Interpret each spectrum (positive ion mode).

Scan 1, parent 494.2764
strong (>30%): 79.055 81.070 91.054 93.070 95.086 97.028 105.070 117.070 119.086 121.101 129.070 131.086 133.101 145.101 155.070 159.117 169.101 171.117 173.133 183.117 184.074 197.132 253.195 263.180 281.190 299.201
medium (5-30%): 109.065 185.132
Formula only (level 4): ion C26H40NO8+; adduct uncertain. Elutes at 9.4 min.
Fragment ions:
- m/z 299.201 C20H27O2+
- m/z 281.190 C20H25O+
- m/z 263.180 C20H23+
- m/z 253.195 C19H25+
- m/z 197.132 C15H17+
- m/z 185.132 C14H17+
- m/z 184.074 C9H12O4+•
- m/z 183.117 C14H15+
- m/z 173.133 C13H17+
- m/z 171.117 C13H15+
- m/z 169.101 C13H13+
- m/z 159.117 C12H15+
- m/z 155.070 C8H11O3+
- m/z 145.101 C11H13+
- m/z 133.101 C10H13+
- m/z 131.086 C10H11+
- m/z 129.070 C10H9+
- m/z 121.101 C9H13+
- m/z 119.086 C9H11+
- m/z 117.070 C9H9+
- m/z 109.065 C7H9O+
- m/z 105.070 C8H9+
- m/z 97.028 C5H5O2+
- m/z 95.086 C7H11+
- m/z 93.070 C7H9+
- m/z 91.054 C7H7+
- m/z 81.070 C6H9+
- m/z 79.055 C6H7+

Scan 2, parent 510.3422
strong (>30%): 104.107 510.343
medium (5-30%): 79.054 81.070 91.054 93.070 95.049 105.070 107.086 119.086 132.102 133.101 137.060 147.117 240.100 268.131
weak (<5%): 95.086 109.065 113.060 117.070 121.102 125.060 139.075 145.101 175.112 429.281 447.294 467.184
Ion formula C28H48NO7+; adduct and structure open. Elutes at 9.4 min.
Fragment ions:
- m/z 510.343 C28H48NO7+ (precursor)
- m/z 147.117 C11H15+
- m/z 145.101 C11H13+
- m/z 139.075 C8H11O2+
- m/z 137.060 C8H9O2+
- m/z 133.101 C10H13+
- m/z 132.102 C6H14NO2+
- m/z 119.086 C9H11+
- m/z 113.060 C6H9O2+
- m/z 107.086 C8H11+
- m/z 105.070 C8H9+
- m/z 104.107 C5H14NO+
- m/z 95.049 C6H7O+
- m/z 93.070 C7H9+
- m/z 91.054 C7H7+
- m/z 81.070 C6H9+
- m/z 79.054 C6H7+

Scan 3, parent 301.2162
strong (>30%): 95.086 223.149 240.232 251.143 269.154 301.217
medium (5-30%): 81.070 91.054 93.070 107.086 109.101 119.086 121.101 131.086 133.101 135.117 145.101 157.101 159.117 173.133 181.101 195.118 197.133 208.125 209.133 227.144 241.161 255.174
Ion formula C20H29O2+; adduct and structure open. Elutes at 9.4 min.
Fragment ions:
- m/z 301.217 C20H29O2+ (precursor)
- m/z 255.174 C18H23O+
- m/z 227.144 C16H19O+
- m/z 223.149 C17H19+
- m/z 197.133 C15H17+
- m/z 173.133 C13H17+
- m/z 159.117 C12H15+
- m/z 157.101 C12H13+
- m/z 145.101 C11H13+
- m/z 135.117 C10H15+
- m/z 133.101 C10H13+
- m/z 131.086 C10H11+
- m/z 121.101 C9H13+
- m/z 119.086 C9H11+
- m/z 109.101 C8H13+
- m/z 107.086 C8H11+
- m/z 95.086 C7H11+
- m/z 93.070 C7H9+
- m/z 91.054 C7H7+
- m/z 81.070 C6H9+

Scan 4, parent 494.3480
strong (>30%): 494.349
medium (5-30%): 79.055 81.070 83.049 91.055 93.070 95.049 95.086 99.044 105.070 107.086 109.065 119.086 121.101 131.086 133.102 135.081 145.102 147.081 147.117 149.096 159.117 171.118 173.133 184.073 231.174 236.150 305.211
Level 3: LDGTS 18:4 | C28H47NO6 | [M+H]+. Elutes at 9.4 min.
Fragment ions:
- m/z 494.349 C28H48NO6+ (precursor)
- m/z 305.211 C19H29O3+
- m/z 236.150 C10H22NO5+
- m/z 231.174 C16H23O+
- m/z 173.133 C13H17+
- m/z 171.118 C13H15+
- m/z 159.117 C12H15+
- m/z 149.096 C10H13O+
- m/z 147.117 C11H15+
- m/z 147.081 C10H11O+
- m/z 145.102 C11H13+
- m/z 135.081 C9H11O+
- m/z 133.102 C10H13+
- m/z 131.086 C10H11+
- m/z 121.101 C9H13+
- m/z 119.086 C9H11+
- m/z 109.065 C7H9O+
- m/z 107.086 C8H11+
- m/z 105.070 C8H9+
- m/z 99.044 C5H7O2+
- m/z 95.086 C7H11+
- m/z 95.049 C6H7O+
- m/z 93.070 C7H9+
- m/z 91.055 C7H7+
- m/z 83.049 C5H7O+
- m/z 81.070 C6H9+
- m/z 79.055 C6H7+

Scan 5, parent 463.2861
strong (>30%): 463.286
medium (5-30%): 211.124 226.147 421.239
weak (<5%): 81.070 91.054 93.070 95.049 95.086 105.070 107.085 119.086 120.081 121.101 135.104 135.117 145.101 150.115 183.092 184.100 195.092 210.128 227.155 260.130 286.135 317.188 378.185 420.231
Unassigned. Elutes at 9.4 min.

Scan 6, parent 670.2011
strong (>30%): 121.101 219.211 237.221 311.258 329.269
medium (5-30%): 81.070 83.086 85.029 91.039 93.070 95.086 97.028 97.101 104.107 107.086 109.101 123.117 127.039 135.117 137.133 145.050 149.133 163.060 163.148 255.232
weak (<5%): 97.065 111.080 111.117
Formula only (level 4): ion C26H40NO17S+; adduct uncertain. Elutes at 9.5 min.
Fragment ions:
- m/z 311.258 C19H35O3+
- m/z 255.232 C16H31O2+
- m/z 237.221 C16H29O+
- m/z 219.211 C16H27+
- m/z 163.148 C12H19+
- m/z 163.060 C6H11O5+
- m/z 149.133 C11H17+
- m/z 145.050 C6H9O4+
- m/z 137.133 C10H17+
- m/z 135.117 C10H15+
- m/z 127.039 C6H7O3+
- m/z 123.117 C9H15+
- m/z 121.101 C9H13+
- m/z 111.117 C8H15+
- m/z 109.101 C8H13+
- m/z 107.086 C8H11+
- m/z 97.101 C7H13+
- m/z 97.065 C6H9O+
- m/z 97.028 C5H5O2+
- m/z 95.086 C7H11+
- m/z 93.070 C7H9+
- m/z 91.039 C3H7O3+
- m/z 85.029 C4H5O2+
- m/z 83.086 C6H11+
- m/z 81.070 C6H9+

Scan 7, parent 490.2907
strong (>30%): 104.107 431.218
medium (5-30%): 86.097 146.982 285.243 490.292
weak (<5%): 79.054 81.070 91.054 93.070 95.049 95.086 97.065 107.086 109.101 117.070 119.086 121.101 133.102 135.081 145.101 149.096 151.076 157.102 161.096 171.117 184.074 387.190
C22H46NO7P, seen as [M+Na]+: LPC 14:0. Branching and the place of the chain on the backbone are not determined. (lysophosphatidylcholine). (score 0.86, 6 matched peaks). Elutes at 9.5 min.
Fragment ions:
- m/z 490.292 C22H46NNaO7P+ (precursor)
- m/z 431.218 C19H37NaO7P+
- m/z 387.190 C17H33NaO6P+
- m/z 285.243 C17H33O3+
- m/z 146.982 C2H5NaO4P+
- m/z 104.107 C5H14NO+
- m/z 86.097 C5H12N+

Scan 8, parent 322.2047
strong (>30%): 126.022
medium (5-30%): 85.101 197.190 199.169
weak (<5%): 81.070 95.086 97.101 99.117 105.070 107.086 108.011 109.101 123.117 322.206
Likely formula C15H31NO4S ([M+H]+, ion C15H32NO4S+). Class: Fatty Acyls. Elutes at 9.6 min.
Fragment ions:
- m/z 322.206 C15H32NO4S+ (precursor)
- m/z 199.169 C12H23O2+
- m/z 197.190 C13H25O+
- m/z 126.022 C2H8NO3S+
- m/z 95.086 C7H11+
- m/z 85.101 C6H13+

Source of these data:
Source given for the study: Ocean Environmental Samples
Instrument: Q Exactive
Method: Q Exactive LC-MS
Title: 220420 PlumesBlooms EnvMetabOrbi
Tags: Ocean
Repository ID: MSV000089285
